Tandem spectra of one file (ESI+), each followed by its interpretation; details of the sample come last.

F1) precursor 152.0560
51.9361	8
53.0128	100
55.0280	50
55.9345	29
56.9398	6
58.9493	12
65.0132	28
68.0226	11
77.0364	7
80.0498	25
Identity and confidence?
Fragments: 55.0280 C2H3N2+, 53.0128 C2HN2+. Composition C5H6N5O+; not identified further. Class: Imidazopyrimidines. Retention 0.4 min.

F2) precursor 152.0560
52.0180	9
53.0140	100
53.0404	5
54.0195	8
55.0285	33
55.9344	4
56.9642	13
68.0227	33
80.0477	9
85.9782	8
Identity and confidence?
Assigned ions: 55.0285 C2H3N2+, 53.0140 C2HN2+. Composition C5H6N5O+; not identified further. Retention 0.4 min.

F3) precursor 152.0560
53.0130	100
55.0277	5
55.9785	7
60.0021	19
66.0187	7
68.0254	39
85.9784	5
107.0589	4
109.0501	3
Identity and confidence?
Main product ions: 55.0277 C2H3N2+, 53.0130 C2HN2+. Composition C5H6N5O+; not identified further. Retention 0.4 min.

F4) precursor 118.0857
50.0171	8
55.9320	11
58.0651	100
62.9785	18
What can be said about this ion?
Composition C5H12NO2+; not identified further. Retention 0.1 min.

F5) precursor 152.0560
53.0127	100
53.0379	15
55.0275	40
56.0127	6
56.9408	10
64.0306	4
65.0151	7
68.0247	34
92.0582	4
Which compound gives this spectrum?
Fragments: 56.0127 C2H2NO+, 55.0275 C2H3N2+, 53.0127 C2HN2+. Composition C5H6N5O+; not identified further. Retention 0.5 min.

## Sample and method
Species: Antarctic bacteria
Mass spectrometer: Agilent QTOF
Medium: M2
Treatment: lipopolysaccharide (LPS)
Study: Genomic and metabolomic analysis of Antarctic bacteria revealed culture and elicitation conditions for the production of antimicrobial compounds
Repository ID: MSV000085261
